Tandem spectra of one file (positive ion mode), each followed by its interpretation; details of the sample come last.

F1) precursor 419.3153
43.054:131 "C3H7+"; 57.070:598 "C4H9+"; 64.977:76; 71.086:729 "C5H11+"; 73.047:91; 85.101:800 "C6H13+"; 90.974:85; 93.032:138; 149.023:1000 "C8H5O3+"; 226.897:90
ID: [M+H]+, C26H42O4, c1cccc(C(=O)OCCC(C)CC(C)(C)C)c1C(=O)OCCC(C)CC(C)(C)C, Bis(3,5,5-trimethylhexyl) phthalate [level 2] Regioisomers cannot be ruled out by MS2. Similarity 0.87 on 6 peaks.

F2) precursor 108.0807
41.039:99 "C3H5+"; 42.034:121 "C2H4N+"; 65.038:140 "C5H5+"; 67.054:265 "C5H7+"; 80.050:45 "C5H6N+"; 91.054:29; 92.049:124 "C6H6N+"; 93.058:43 "C6H7N+•"; 106.064:31; 108.081:1000 "precursor"
ID: Putatively 2,6-Dimethylpyridine (C7H9N, [M+H]+): c1(C)cccc(C)n1. Compound class: Pyridines and derivatives. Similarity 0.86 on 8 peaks.

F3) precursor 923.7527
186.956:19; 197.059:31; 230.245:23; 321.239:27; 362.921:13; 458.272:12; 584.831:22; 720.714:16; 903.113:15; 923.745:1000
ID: Unassigned.

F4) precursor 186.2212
41.039:261 "C3H5+"; 57.070:381 "C4H9+"; 74.097:122 "C4H12N+"; 88.977:17; 98.057:19; 110.968:19; 128.144:39 "C8H18N+"; 130.158:591 "C8H20N+"; 142.077:19; 186.221:1000 "precursor"
ID: The ion is C12H28N+. Likely class: Organonitrogen compounds. (p = 1.00).

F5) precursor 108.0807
41.040:104; 42.034:46 "C2H4N+"; 65.039:157 "C5H5+"; 67.053:147 "C5H7+"; 79.055:56; 80.049:77 "C5H6N+"; 92.048:42; 93.057:16 "C6H7N+•"; 106.062:19; 108.081:1000 "precursor"
ID: C7H9N, seen as [M+H]+. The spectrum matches 2,6-Dimethylpyridine, Cc1cccc(C)n1 (MSI level 2). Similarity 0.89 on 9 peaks.

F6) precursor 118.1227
44.050:1000 "C2H6N+"; 45.034:542 "C2H5O+"; 46.065:67 "C2H8N+"; 58.065:216 "C3H8N+"; 59.073:241; 72.081:882 "C4H10N+"; 72.937:82; 74.097:175 "C4H12N+"; 100.111:414 "C6H14N+"; 118.122:325 "precursor"
ID: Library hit: N,N-Diethylethanolamine; C6H15NO; [M+H]+; CCN(CC)CCO. Compound class: Organic nitrogen compounds > Organonitrogen compounds. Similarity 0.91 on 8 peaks.

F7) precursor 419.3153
43.054:37 "C3H7+"; 57.070:346 "C4H9+"; 64.978:29; 71.086:1000 "C5H11+"; 85.101:652 "C6H13+"; 90.976:43; 149.022:404 "C8H5O3+"; 294.832:45; 327.839:36; 335.121:33
ID: Bis(3,5,5-trimethylhexyl) phthalate, C26H42O4, [M+H]+, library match (level 2). SMILES O(CCC(C)CC(C)(C)C)C(=O)c1ccccc1C(=O)OCCC(C)CC(C)(C)C No standard was run, so an isomer is possible. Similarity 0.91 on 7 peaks.

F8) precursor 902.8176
263.237:74 "C18H31O+"; 601.518:706 "C39H69O4+"; 602.516:82; 603.534:1000 "C39H71O4+"; 604.533:150; 605.549:637 "C39H73O4+"; 606.552:107; 629.546:138 "C41H73O4+"; 885.792:103; 902.816:890 "precursor"
ID: Level 3: TG 54:3 | C57H104O6 | [M+NH4]+.

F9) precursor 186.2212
41.039:160; 44.050:30; 57.070:550 "C4H9+ (piece *CCCC)"; 72.082:36; 74.096:209 "C4H12N+"; 86.096:43 "C5H12N+"; 125.867:11; 128.144:65; 130.158:679 "C8H20N+ (piece *N(CCCC)CCCC)"; 186.221:1000 "precursor"
ID: Neutral formula C12H27N ([M+H]+); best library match Tributylamine, SMILES CCCCN(CCCC)CCCC. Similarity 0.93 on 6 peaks.

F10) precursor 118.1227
43.017:31; 44.050:1000 "C2H6N+"; 45.034:388 "C2H5O+"; 46.066:55; 58.066:232 "C3H8N+"; 59.073:185; 72.081:738 "C4H10N+"; 74.096:235 "C4H12N+"; 100.112:414 "C6H14N+"; 118.123:254 "precursor"
ID: Neutral formula C6H15NO ([M+H]+); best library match N,N-Diethylethanolamine, SMILES CCN(CC)CCO. Compound class: Organonitrogen compounds. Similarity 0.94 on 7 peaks.

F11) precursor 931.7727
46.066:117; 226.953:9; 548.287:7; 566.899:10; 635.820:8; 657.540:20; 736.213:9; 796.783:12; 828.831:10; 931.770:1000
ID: Not annotated.

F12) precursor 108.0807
41.039:248 "C3H5+"; 46.066:45; 62.998:42; 65.039:129 "C5H5+"; 67.054:207 "C5H7+"; 80.048:63 "C5H6N+"; 81.057:83; 81.069:51 "C6H9+"; 92.051:101; 108.080:1000 "precursor"
ID: The ion is C7H10N+. Likely class: Pyridines and derivatives. (p = 1.00).

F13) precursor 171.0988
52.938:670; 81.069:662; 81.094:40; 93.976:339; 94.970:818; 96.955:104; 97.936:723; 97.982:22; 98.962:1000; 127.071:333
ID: Not annotated.

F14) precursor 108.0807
41.039:205 "C3H5+"; 44.992:16; 65.039:117 "C5H5+"; 66.046:23; 67.054:152 "C5H7+"; 79.054:47 "C6H7+"; 81.059:39; 92.049:123 "C6H6N+"; 93.055:53; 108.081:1000 "precursor"
ID: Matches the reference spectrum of 2,6-Dimethylpyridine. Formula C7H9N, ion [M+H]+, structure Cc1cccc(C)n1. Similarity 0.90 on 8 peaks.

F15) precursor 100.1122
44.050:1000 "C2H6N+"; 55.055:782 "C4H7+"; 58.029:816; 70.064:128 "C4H8N+"; 71.929:294; 72.080:562 "C4H10N+"; 72.938:235; 83.082:101; 98.059:91; 100.111:399 "precursor"
ID: Ion C6H14N+, likely [M+H]+ of C6H13N; structure open. (p = 0.97).
Ranked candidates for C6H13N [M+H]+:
- CC1CCCCN1 13%
- Cyclohexylamine, NC1CCCCC1 6%
- 2,5-dimethylpyrrolidine, CC1CCC(C)N1 3%
- none of these 78%

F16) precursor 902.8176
69.070:21; 339.286:34; 577.515:49; 601.511:57; 603.533:1000 "C39H71O4+"; 604.535:108; 605.551:55 "C39H73O4+"; 629.549:93 "C41H73O4+"; 885.787:66 "C57H105O6+"; 902.816:349 "precursor"
ID: [M+NH4]+ of TG 54:3, C57H104O6 (rule-based lipid annotation).

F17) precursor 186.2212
41.039:134 "C3H5+"; 57.070:303 "C4H9+"; 71.085:34 "C5H11+"; 74.097:122 "C4H12N+"; 82.068:14; 86.096:19 "C5H12N+"; 110.970:32; 128.142:19 "C8H18N+"; 130.159:385 "C8H20N+"; 186.221:1000 "precursor"
ID: The ion is C12H28N+. (p = 1.00).

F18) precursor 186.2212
41.039:344; 44.049:27 "C2H6N+"; 57.070:253 "C4H9+"; 72.080:65 "C4H10N+"; 74.096:145 "C4H12N+"; 84.961:44; 86.096:29 "C5H12N+"; 128.140:28; 130.158:555 "C8H20N+"; 186.221:1000 "precursor"
ID: The ion is C12H28N+. Likely class: Organonitrogen compounds. (p = 1.00).

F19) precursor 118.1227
44.050:1000 "C2H6N+"; 45.034:504 "C2H5O+"; 46.065:125 "C2H8N+"; 58.065:397 "C3H8N+"; 59.073:179; 67.935:56; 72.081:713 "C4H10N+"; 74.096:324 "C4H12N+"; 100.112:677 "C6H14N+"; 118.122:284 "precursor"
ID: C6H15NO, seen as [M+H]+. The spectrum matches N,N-Diethylethanolamine, CCN(CC)CCO (MSI level 2). (Organic nitrogen compounds > Organonitrogen compounds). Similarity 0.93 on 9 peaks.

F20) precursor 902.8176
575.505:80; 601.518:599 "C39H69O4+"; 602.518:117; 603.532:1000 "C39H71O4+"; 604.536:168; 605.551:387 "C39H73O4+"; 606.549:102; 629.548:102 "C41H73O4+"; 885.790:84 "C57H105O6+"; 902.815:736 "precursor"
ID: Lipid: TG 54:3 (C57H104O6, [M+NH4]+). Only the total of carbons and double bonds is known.

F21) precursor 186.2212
41.039:155 "C3H5+"; 44.050:18; 56.965:21; 57.070:192 "C4H9+"; 74.097:150 "C4H12N+"; 84.959:23; 96.937:22; 128.142:50; 130.159:466 "C8H20N+"; 186.221:1000 "precursor"
ID: The ion is C12H28N+. Likely class: Organonitrogen compounds. (p = 1.00).

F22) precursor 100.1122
42.034:128 "C2H4N+"; 44.050:1000 "C2H6N+"; 55.054:818 "C4H7+"; 55.935:228; 58.029:587; 69.033:212; 71.928:254; 72.081:689 "C4H10N+"; 72.937:273; 100.111:365 "precursor"
ID: Ion C6H14N+, likely [M+H]+ of C6H13N; structure open. (p = 0.97).
Ranked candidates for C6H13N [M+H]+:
- CC1CCCCN1 13%
- Cyclohexylamine, NC1CCCCC1 6%
- 2,5-dimethylpyrrolidine, CC1CCC(C)N1 3%
- none of these 78%

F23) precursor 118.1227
44.050:1000 "C2H6N+"; 45.034:537 "C2H5O+"; 46.065:112 "C2H8N+"; 58.066:240 "C3H8N+"; 59.073:129; 71.930:60; 72.081:682 "C4H10N+"; 74.097:327 "C4H12N+"; 100.112:428 "C6H14N+"; 118.123:325 "precursor"
ID: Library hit: N,N-Diethylethanolamine; C6H15NO; [M+H]+; CCN(CC)CCO. Belongs to Organic nitrogen compounds > Organonitrogen compounds. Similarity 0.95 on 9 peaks.

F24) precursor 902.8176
263.236:71 "C18H31O+"; 577.517:75 "C37H69O4+"; 601.516:227 "C39H69O4+"; 603.533:1000 "C39H71O4+"; 604.534:122; 605.548:159 "C39H73O4+"; 629.551:149 "C41H73O4+"; 630.548:97; 885.787:78 "C57H105O6+"; 902.814:407 "precursor"
ID: Lipid: TG 54:3 (C57H104O6, [M+NH4]+).

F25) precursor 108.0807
41.040:102; 53.038:51; 65.038:42 "C5H5+"; 67.054:339 "C5H7+"; 79.054:45 "C6H7+"; 81.057:68; 92.049:119 "C6H6N+"; 93.056:73 "C6H7N+•"; 106.064:33; 108.080:1000 "precursor"
ID: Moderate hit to 2,6-Dimethylpyridine, Cc1cccc(C)n1; C7H9N as [M+H]+. The formula is firmer than the structure. Compound class: Organoheterocyclic compounds > Pyridines and derivatives. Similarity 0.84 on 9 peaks.

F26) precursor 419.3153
43.054:147 "C3H7+"; 57.070:638 "C4H9+"; 65.037:47; 68.996:96; 71.085:695 "C5H11+"; 85.101:238 "C6H13+"; 90.976:52; 127.147:64 "C9H19+"; 149.023:1000 "C8H5O3+"; 167.029:80
ID: Bis(3,5,5-trimethylhexyl) phthalate, C26H42O4, [M+H]+, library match (level 2). SMILES CC(CCOC(=O)c1ccccc1C(=O)OCCC(C)CC(C)(C)C)CC(C)(C)C Could also be Diisononyl phthalate (CC(C)CCCCCCOC(=O)c1ccccc1C(=O)OCCCCCCC(C)C). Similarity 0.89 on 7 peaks.

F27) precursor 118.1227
44.050:1000 "C2H6N+"; 45.034:342 "C2H5O+"; 46.065:128 "C2H8N+"; 58.065:255 "C3H8N+"; 59.073:226; 72.081:699 "C4H10N+"; 74.097:218 "C4H12N+"; 76.932:49; 100.112:324 "C6H14N+"; 118.122:371 "precursor"
ID: Neutral formula C6H15NO ([M+H]+); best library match N,N-Diethylethanolamine, SMILES CCN(CC)CCO. (Organonitrogen compounds). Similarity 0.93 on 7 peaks.

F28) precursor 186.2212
41.038:70 "C3H5+"; 57.070:365 "C4H9+"; 74.097:234 "C4H12N+"; 86.056:17; 86.095:29; 101.963:28; 128.144:54 "C8H18N+"; 130.159:526 "C8H20N+"; 170.096:18; 186.221:1000 "precursor"
ID: The ion is C12H28N+. Likely class: Organonitrogen compounds. (p = 1.00).

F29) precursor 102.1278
41.038:69 "C3H5+"; 44.050:186 "C2H6N+"; 45.034:40; 46.065:635 "C2H8N+"; 57.069:49 "C4H9+"; 58.066:1000 "C3H8N+"; 72.081:215 "C4H10N+"; 74.096:446 "C4H12N+"; 87.069:27; 102.128:695 "precursor"
ID: The ion is C6H16N+. Likely class: Organonitrogen compounds. (p = 1.00).

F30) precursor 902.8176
263.236:69 "C18H31O+"; 601.517:876 "C39H69O4+"; 602.527:124 "C39H70O4+•"; 603.533:1000 "C39H71O4+"; 604.538:187; 605.549:476 "C39H73O4+"; 606.553:117; 629.550:70 "C41H73O4+"; 885.793:134; 902.814:817 "precursor"
ID: Level 3: TG 54:3 | C57H104O6 | [M+NH4]+.

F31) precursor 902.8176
247.241:17; 577.516:26; 601.519:47 "C39H69O4+"; 603.532:1000 "C39H71O4+"; 604.538:114; 605.547:53 "C39H73O4+"; 606.549:13; 629.550:79 "C41H73O4+"; 885.786:79 "C57H105O6+"; 902.814:403 "precursor"
ID: [M+NH4]+ of TG 54:3, C57H104O6 (rule-based lipid annotation).

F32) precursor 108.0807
41.039:112 "C3H5+"; 42.034:99 "C2H4N+"; 65.039:119 "C5H5+"; 66.933:22; 67.054:293 "C5H7+"; 80.050:52; 81.056:60; 92.049:114 "C6H6N+"; 93.055:23; 108.080:1000 "precursor"
ID: Putatively 2,6-Dimethylpyridine (C7H9N, [M+H]+): Cc1cccc(C)n1. Class: Pyridines and derivatives. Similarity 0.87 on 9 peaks.

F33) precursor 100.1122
41.035:86; 44.050:699 "C2H6N+"; 55.054:1000 "C4H7+"; 58.029:541; 69.032:61; 71.929:262; 72.081:243 "C4H10N+"; 72.937:268; 83.087:199; 100.112:265 "precursor"
ID: Ion C6H14N+, likely [M+H]+ of C6H13N; structure open. (p = 0.95).
Ranked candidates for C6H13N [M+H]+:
- CC1CCCCN1 23%
- 4-Methylpiperidine, CC1CCNCC1 6%
- Hexamethyleneimine, C1CCCNCC1 5%
- Cyclohexylamine, NC1CCCCC1 5%
- none of these 61%

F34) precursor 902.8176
575.501:48 "C37H67O4+"; 577.512:71; 601.515:259 "C39H69O4+"; 602.516:104; 603.534:1000 "C39H71O4+"; 604.540:108; 605.550:323 "C39H73O4+"; 629.546:235; 885.788:107 "C57H105O6+"; 902.817:563 "precursor"
ID: Lipid: TG 54:3 (C57H104O6, [M+NH4]+).

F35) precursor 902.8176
575.498:51; 601.518:782 "C39H69O4+"; 602.521:183; 603.533:1000 "C39H71O4+"; 604.539:154; 605.548:735 "C39H73O4+"; 606.556:132; 629.546:54 "C41H73O4+"; 885.784:72; 902.815:804 "precursor"
ID: Level 3: TG 54:3 | C57H104O6 | [M+NH4]+.

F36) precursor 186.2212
41.039:201 "C3H5+"; 57.070:419 "C4H9+"; 72.080:41 "C4H10N+"; 74.097:118 "C4H12N+"; 85.943:26; 93.056:12; 128.144:47 "C8H18N+"; 130.159:605 "C8H20N+"; 152.071:34; 186.221:1000 "precursor"
ID: The ion is C12H28N+. Likely class: Organonitrogen compounds. (p = 1.00).

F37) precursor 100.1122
41.039:222 "C3H5+"; 43.054:143 "C3H7+"; 44.050:1000 "C2H6N+"; 55.054:696 "C4H7+"; 58.029:894; 70.065:178 "C4H8N+"; 71.929:216; 72.081:820 "C4H10N+"; 72.937:418; 100.114:186
ID: Ion C6H14N+, likely [M+H]+ of C6H13N; structure open. (p = 0.96).
Ranked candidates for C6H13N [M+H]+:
- CC1CCCCN1 13%
- Cyclohexylamine, NC1CCCCC1 6%
- 2,5-dimethylpyrrolidine, CC1CCC(C)N1 3%
- none of these 78%

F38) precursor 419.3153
43.054:187 "C3H7+"; 57.070:493 "C4H9+"; 71.085:1000 "C5H11+"; 85.101:380 "C6H13+"; 103.094:71; 149.023:893 "C8H5O3+"; 167.088:68; 223.062:84; 282.901:43; 367.804:118
ID: Bis(3,5,5-trimethylhexyl) phthalate, C26H42O4, [M+H]+, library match (level 2). SMILES CC(CCOC(=O)c1ccccc1C(=O)OCCC(C)CC(C)(C)C)CC(C)(C)C The spectrum does not separate it from Maxacalcitol (C=C1C(=CC=C2CCCC3(C)C2CCC3C(C)OCCC(C)(C)O)CC(O)CC1O). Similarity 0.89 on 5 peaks.

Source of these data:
Sample origin: Homo sapiens
Mass spectrometer: 6545 Q-TOF LC/MS
Data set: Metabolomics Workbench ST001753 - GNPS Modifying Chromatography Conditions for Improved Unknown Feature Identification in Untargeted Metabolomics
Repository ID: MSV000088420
